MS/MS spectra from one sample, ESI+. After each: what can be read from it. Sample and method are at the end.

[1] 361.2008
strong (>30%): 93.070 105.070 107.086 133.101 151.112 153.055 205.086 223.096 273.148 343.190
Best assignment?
Ion formula C21H29O5+; adduct and structure open. Collision energy 27.5.
Assigned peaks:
343.190: C21H27O4+ loss of H2O
273.148: C17H21O3+ loss of C4H8O2
223.096: C12H15O4+ loss of C9H14O
205.086: C12H13O3+ loss of C9H16O2
153.055: C8H9O3+
151.112: C10H15O+
133.101: C10H13+
107.086: C8H11+
105.070: C8H9+
93.070: C7H9+

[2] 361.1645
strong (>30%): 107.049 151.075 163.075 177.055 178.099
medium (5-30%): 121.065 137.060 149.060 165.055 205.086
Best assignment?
Ion formula C20H25O6+; adduct and structure open. Collision energy 27.5.
Assigned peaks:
205.086: C12H13O3+ loss of C8H12O3
178.099: C11H14O2+•
177.055: C10H9O3+ loss of C10H16O3
165.055: C9H9O3+ loss of C11H16O3
163.075: C10H11O2+ loss of C10H14O4
151.075: C9H11O2+
149.060: C9H9O2+
137.060: C8H9O2+
121.065: C8H9O+
107.049: C7H7O+

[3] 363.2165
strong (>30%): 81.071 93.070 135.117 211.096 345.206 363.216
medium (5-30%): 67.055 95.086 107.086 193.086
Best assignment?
C21H31O5+; most likely C21H30O5 as [M+H]+. No structure assigned. Collision energy 27.5.
Assigned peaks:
363.216: precursor
345.206: C21H29O4+ loss of H2O
211.096: C11H15O4+ loss of C10H16O
193.086: C11H13O3+ loss of C10H18O2
135.117: C10H15+
107.086: C8H11+
95.086: C7H11+
93.070: C7H9+
81.071: C6H9+
67.055: C5H7+

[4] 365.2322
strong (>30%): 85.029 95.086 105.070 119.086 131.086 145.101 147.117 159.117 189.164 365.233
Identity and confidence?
Ion formula C21H33O5+; adduct and structure open. Collision energy 27.5.
Assigned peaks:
365.233: precursor
189.164: C14H21+ loss of C7H12O5
159.117: C12H15+
147.117: C11H15+
145.101: C11H13+
131.086: C10H11+
119.086: C9H11+
105.070: C8H9+
95.086: C7H11+
85.029: C4H5O2+

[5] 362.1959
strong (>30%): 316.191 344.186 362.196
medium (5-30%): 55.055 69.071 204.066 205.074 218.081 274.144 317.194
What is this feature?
C20H28NO5+; most likely C20H27NO5 as [M+H]+. No structure assigned. Collision energy 27.5.
Assigned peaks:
362.196: precursor
344.186: C20H26NO4+ loss of H2O
316.191: C19H26NO3+ loss of CH2O2
274.144: C16H20NO3+ loss of C4H8O2
218.081: C12H12NO3+ loss of C8H16O2
205.074: C11H11NO3+•
204.066: C11H10NO3+ loss of C9H18O2
69.071: C5H9+
55.055: C4H7+

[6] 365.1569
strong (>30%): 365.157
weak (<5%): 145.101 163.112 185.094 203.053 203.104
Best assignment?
C17H26NaO7+; most likely C17H26O7 as [M+Na]+. No structure assigned. Collision energy 27.5.
Possible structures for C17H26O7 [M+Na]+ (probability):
Jasmolone glucoside, CCC=CCC1=C(C)C(OC2OC(CO)C(O)C(O)C2O)CC1=O 0.12
none of these 0.88
Assigned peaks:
365.157: precursor
203.104: C11H16NaO2+ loss of C6H10O5
203.053: C6H12NaO6+ loss of C11H14O
185.094: C11H14NaO+ loss of C6H12O6
163.112: C11H15O+
145.101: C11H13+

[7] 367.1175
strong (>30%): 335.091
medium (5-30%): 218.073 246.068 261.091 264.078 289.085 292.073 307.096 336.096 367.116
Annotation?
Ion formula C21H19O6+; adduct and structure open. Collision energy 27.5.
Assigned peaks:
367.116: precursor
335.091: C20H15O5+ loss of CH4O
307.096: C19H15O4+ loss of C2H4O2
292.073: C18H12O4+•
289.085: C19H13O3+ loss of C2H6O3
264.078: C17H12O3+•
261.091: C18H13O2+ loss of C3H6O4
218.073: C16H10O+•

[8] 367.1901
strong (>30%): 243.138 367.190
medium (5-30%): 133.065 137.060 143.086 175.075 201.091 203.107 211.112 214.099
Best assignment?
Ion formula C23H27O4+; adduct and structure open. Collision energy 27.5.
Assigned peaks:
367.190: precursor
243.138: C16H19O2+ loss of C7H8O2
214.099: C14H14O2+•
211.112: C15H15O+ loss of C8H12O3
203.107: C13H15O2+ loss of C10H12O2
201.091: C13H13O2+ loss of C10H14O2
175.075: C11H11O2+ loss of C12H16O2
143.086: C11H11+
137.060: C8H9O2+
133.065: C9H9O+

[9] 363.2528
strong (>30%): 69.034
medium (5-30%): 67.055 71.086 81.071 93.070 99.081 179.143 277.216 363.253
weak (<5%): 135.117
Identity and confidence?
Ion formula C22H35O4+; adduct and structure open. Collision energy 27.5.
Assigned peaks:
363.253: precursor
277.216: C18H29O2+ loss of C4H6O2
179.143: C12H19O+ loss of C10H16O3
135.117: C10H15+
99.081: C6H11O+
93.070: C7H9+
81.071: C6H9+
71.086: C5H11+
69.034: C4H5O+
67.055: C5H7+

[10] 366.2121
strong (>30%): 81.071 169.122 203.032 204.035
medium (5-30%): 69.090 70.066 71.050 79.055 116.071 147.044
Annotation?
Ion formula C16H32NO8+; adduct and structure open. Collision energy 27.5.
Assigned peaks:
169.122: C10H17O2+ loss of C6H15NO6
147.044: C9H7O2+
81.071: C6H9+
79.055: C6H7+
71.050: C4H7O+

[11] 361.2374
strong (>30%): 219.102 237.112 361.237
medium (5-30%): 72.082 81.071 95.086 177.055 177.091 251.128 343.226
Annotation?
Ion formula C22H33O4+; adduct and structure open. Collision energy 27.5.
Assigned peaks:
361.237: precursor
343.226: C22H31O3+ loss of H2O
251.128: C14H19O4+ loss of C8H14
237.112: C13H17O4+ loss of C9H16
219.102: C13H15O3+ loss of C9H18O
177.091: C11H13O2+ loss of C11H20O2
177.055: C10H9O3+ loss of C12H24O
95.086: C7H11+
81.071: C6H9+

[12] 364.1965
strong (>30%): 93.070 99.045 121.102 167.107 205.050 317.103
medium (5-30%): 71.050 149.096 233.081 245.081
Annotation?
C16H30NO8+; most likely C16H26O8 as [M+NH4]+. No structure assigned. Collision energy 27.5.
Possible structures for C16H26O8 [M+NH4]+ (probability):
CC(=CCO)CCC=C(C)C(=O)OC1OC(CO)C(O)C(O)C1O 0.04
CC(=CCOC1OC(CO)C(O)C(O)C1O)CCC=C(C)C(=O)O 0.04
CC(=CCO)CCC=C(C)C(=O)OCC1OC(O)C(O)C(O)C1O 0.03
none of these 0.89
Assigned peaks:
233.081: C13H13O4+ loss of C3H17NO4
167.107: C10H15O2+ loss of C6H15NO6
149.096: C10H13O+
121.102: C9H13+
99.045: C5H7O2+
93.070: C7H9+
71.050: C4H7O+

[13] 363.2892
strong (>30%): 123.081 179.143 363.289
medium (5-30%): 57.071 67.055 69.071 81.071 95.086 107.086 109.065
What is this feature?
Ion formula C23H39O3+; adduct and structure open. Class: Fatty Acyls. Collision energy 27.5.
Assigned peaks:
363.289: precursor
179.143: C12H19O+ loss of C11H20O2
123.081: C8H11O+
109.065: C7H9O+
107.086: C8H11+
95.086: C7H11+
81.071: C6H9+
69.071: C5H9+
67.055: C5H7+
57.071: C4H9+

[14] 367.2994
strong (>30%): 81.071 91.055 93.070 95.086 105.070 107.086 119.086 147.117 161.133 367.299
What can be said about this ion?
Ion formula C26H39O+; adduct and structure open. Collision energy 27.5.
Assigned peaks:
367.299: precursor
161.133: C12H17+
147.117: C11H15+
119.086: C9H11+
107.086: C8H11+
105.070: C8H9+
95.086: C7H11+
93.070: C7H9+
91.055: C7H7+
81.071: C6H9+

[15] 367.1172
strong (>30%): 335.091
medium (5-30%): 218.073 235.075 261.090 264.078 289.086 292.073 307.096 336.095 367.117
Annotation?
Ion formula C21H19O6+; adduct and structure open. Collision energy 27.5.
Assigned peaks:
367.117: precursor
335.091: C20H15O5+ loss of CH4O
307.096: C19H15O4+ loss of C2H4O2
292.073: C18H12O4+•
289.086: C19H13O3+ loss of C2H6O3
264.078: C17H12O3+•
261.090: C18H13O2+ loss of C3H6O4
218.073: C16H10O+•

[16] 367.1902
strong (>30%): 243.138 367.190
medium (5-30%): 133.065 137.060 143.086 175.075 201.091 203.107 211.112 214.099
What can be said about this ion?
Ion formula C23H27O4+; adduct and structure open. Collision energy 27.5.
Assigned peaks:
367.190: precursor
243.138: C16H19O2+ loss of C7H8O2
214.099: C14H14O2+•
211.112: C15H15O+ loss of C8H12O3
203.107: C13H15O2+ loss of C10H12O2
201.091: C13H13O2+ loss of C10H14O2
175.075: C11H11O2+ loss of C12H16O2
143.086: C11H11+
137.060: C8H9O2+
133.065: C9H9O+

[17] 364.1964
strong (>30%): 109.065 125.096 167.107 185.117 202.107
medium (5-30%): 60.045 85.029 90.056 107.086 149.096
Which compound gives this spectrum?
Ion formula C16H30NO8+; adduct and structure open. Collision energy 27.5.
Assigned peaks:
202.107: C9H16NO4+ loss of C7H14O4
185.117: C10H17O3+ loss of C6H13NO5
167.107: C10H15O2+ loss of C6H15NO6
149.096: C10H13O+
125.096: C8H13O+
109.065: C7H9O+
107.086: C8H11+
85.029: C4H5O2+

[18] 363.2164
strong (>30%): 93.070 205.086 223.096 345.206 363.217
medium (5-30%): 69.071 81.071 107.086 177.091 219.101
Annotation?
C21H31O5+; most likely C21H30O5 as [M+H]+. No structure assigned. Collision energy 27.5.
Assigned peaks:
363.217: precursor
345.206: C21H29O4+ loss of H2O
223.096: C12H15O4+ loss of C9H16O
219.101: C13H15O3+ loss of C8H16O2
205.086: C12H13O3+ loss of C9H18O2
177.091: C11H13O2+ loss of C10H18O3
107.086: C8H11+
93.070: C7H9+
81.071: C6H9+
69.071: C5H9+

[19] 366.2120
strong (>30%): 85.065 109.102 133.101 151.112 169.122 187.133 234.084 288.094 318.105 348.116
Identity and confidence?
C16H32NO8+; most likely C16H28O8 as [M+NH4]+. No structure assigned. Collision energy 27.5.
Assigned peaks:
187.133: C10H19O3+ loss of C6H13NO5
169.122: C10H17O2+ loss of C6H15NO6
151.112: C10H15O+
133.101: C10H13+
109.102: C8H13+
85.065: C5H9O+

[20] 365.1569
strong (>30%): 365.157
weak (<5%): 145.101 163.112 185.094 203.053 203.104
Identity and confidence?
C17H26NaO7+; most likely C17H26O7 as [M+Na]+. No structure assigned. Collision energy 27.5.
Possible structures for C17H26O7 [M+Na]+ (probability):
Jasmolone glucoside, CCC=CCC1=C(C)C(OC2OC(CO)C(O)C(O)C2O)CC1=O 0.12
none of these 0.88
Assigned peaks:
365.157: precursor
203.104: C11H16NaO2+ loss of C6H10O5
203.053: C6H12NaO6+ loss of C11H14O
185.094: C11H14NaO+ loss of C6H12O6
163.112: C11H15O+
145.101: C11H13+

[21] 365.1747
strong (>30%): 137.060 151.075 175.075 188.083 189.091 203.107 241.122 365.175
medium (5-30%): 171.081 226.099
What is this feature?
Ion formula C23H25O4+; adduct and structure open. Collision energy 27.5.
Assigned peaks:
365.175: precursor
241.122: C16H17O2+ loss of C7H8O2
226.099: C15H14O2+•
203.107: C13H15O2+ loss of C10H10O2
189.091: C12H13O2+ loss of C11H12O2
188.083: C12H12O2+•
175.075: C11H11O2+ loss of C12H14O2
171.081: C12H11O+ loss of C11H14O3
151.075: C9H11O2+
137.060: C8H9O2+

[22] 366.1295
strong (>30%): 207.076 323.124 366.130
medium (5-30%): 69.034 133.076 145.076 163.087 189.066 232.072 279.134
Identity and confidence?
C16H20N3O7+; most likely C16H19N3O7 as [M+H]+. No structure assigned. Collision energy 27.5.
Assigned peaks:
366.130: precursor
323.124: C15H19N2O6+ loss of HNCO
279.134: C14H19N2O4+ loss of C2HNO3
232.072: C11H10N3O3+ loss of C5H10O4
207.076: C10H11N2O3+ loss of C6H9NO4
189.066: C10H9N2O2+ loss of C6H11NO5
163.087: C9H11N2O+
145.076: C9H9N2+
133.076: C8H9N2+
69.034: C4H5O+

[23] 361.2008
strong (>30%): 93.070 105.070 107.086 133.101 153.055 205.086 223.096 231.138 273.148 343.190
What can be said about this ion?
Ion formula C21H29O5+; adduct and structure open. Collision energy 27.5.
Assigned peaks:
343.190: C21H27O4+ loss of H2O
273.148: C17H21O3+ loss of C4H8O2
231.138: C15H19O2+ loss of C6H10O3
223.096: C12H15O4+ loss of C9H14O
205.086: C12H13O3+ loss of C9H16O2
153.055: C8H9O3+
133.101: C10H13+
107.086: C8H11+
105.070: C8H9+
93.070: C7H9+

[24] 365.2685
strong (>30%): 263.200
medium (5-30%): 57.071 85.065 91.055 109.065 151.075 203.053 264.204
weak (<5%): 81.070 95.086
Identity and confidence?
Ion formula C22H37O4+; adduct and structure open. Collision energy 27.5.
Assigned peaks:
263.200: C17H27O2+ loss of C5H10O2
151.075: C9H11O2+
109.065: C7H9O+
95.086: C7H11+
91.055: C7H7+
85.065: C5H9O+
81.070: C6H9+
57.071: C4H9+

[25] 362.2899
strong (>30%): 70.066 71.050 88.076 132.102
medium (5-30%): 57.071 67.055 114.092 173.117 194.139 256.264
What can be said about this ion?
Ion formula C19H40NO5+; adduct and structure open. Collision energy 27.5.
Assigned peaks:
256.264: C16H34NO+ loss of C3H6O4
194.139: C8H20NO4+ loss of C11H20O
173.117: C9H17O3+ loss of C10H23NO2
71.050: C4H7O+
67.055: C5H7+
57.071: C4H9+

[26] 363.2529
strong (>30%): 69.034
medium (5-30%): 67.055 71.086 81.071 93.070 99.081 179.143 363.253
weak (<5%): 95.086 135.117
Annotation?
Ion formula C22H35O4+; adduct and structure open. Collision energy 27.5.
Assigned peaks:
363.253: precursor
179.143: C12H19O+ loss of C10H16O3
135.117: C10H15+
99.081: C6H11O+
95.086: C7H11+
93.070: C7H9+
81.071: C6H9+
71.086: C5H11+
69.034: C4H5O+
67.055: C5H7+

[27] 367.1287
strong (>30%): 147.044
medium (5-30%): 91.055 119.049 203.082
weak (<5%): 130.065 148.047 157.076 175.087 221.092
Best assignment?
C20H19N2O5+; most likely C20H18N2O5 as [M+H]+. No structure assigned. Collision energy 27.5.
Possible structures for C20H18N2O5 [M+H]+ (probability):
O=C(O)C1CC2(O)c3ccccc3NC2N1C(=O)C=Cc1ccc(O)cc1 (in silico) 0.09
O=C(C=Cc1ccc(O)cc1)NC(Cc1c[nH]c2ccc(O)cc12)C(=O)O 0.08
none of these 0.83
Assigned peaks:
203.082: C11H11N2O2+ loss of C9H8O3
175.087: C10H11N2O+ loss of C10H8O4
147.044: C9H7O2+
119.049: C8H7O+
91.055: C7H7+

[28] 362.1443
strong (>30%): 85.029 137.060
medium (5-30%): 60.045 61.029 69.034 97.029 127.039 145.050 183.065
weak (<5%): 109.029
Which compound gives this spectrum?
Ion formula C15H24NO9+; adduct and structure open. Collision energy 27.5.
Assigned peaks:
183.065: C9H11O4+ loss of C6H13NO5
145.050: C6H9O4+
137.060: C8H9O2+
127.039: C6H7O3+
97.029: C5H5O2+
85.029: C4H5O2+
69.034: C4H5O+
61.029: C2H5O2+

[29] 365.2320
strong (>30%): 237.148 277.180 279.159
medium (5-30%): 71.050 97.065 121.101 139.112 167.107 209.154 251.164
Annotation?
Ion formula C21H33O5+; adduct and structure open. Collision energy 27.5.
Assigned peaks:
279.159: C16H23O4+ loss of C5H10O
277.180: C17H25O3+ loss of C4H8O2
251.164: C15H23O3+ loss of C6H10O2
237.148: C14H21O3+ loss of C7H12O2
209.154: C13H21O2+ loss of C8H12O3
167.107: C10H15O2+ loss of C11H18O3
139.112: C9H15O+
121.101: C9H13+
97.065: C6H9O+
71.050: C4H7O+

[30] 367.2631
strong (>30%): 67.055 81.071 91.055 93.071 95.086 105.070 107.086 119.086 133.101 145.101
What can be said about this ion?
Ion formula C25H35O2+; adduct and structure open. Class: Prenol lipids. Collision energy 27.5.
Possible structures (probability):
CC(C=O)=CC=CC=C(C)C=CC=C(C)C=CC1C(C)=CC(O)CC1(C)C as [M+H]+ 0.19
CC(C=O)=CC=CC=C(C)C=CC=C(C)C=CC1(O)C(C)(C)CCCC1(C)O as [M+H-H2O]+ 0.08
none of these 0.73
Assigned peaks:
145.101: C11H13+
133.101: C10H13+
119.086: C9H11+
107.086: C8H11+
105.070: C8H9+
95.086: C7H11+
93.071: C7H9+
91.055: C7H7+
81.071: C6H9+
67.055: C5H7+

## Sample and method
Source given for the study: Callistemon rigidus
Instrument: Q Exactive
Dataset: Reference metabolome of Callistemon rigidus, several tissues, redundant spectra removed
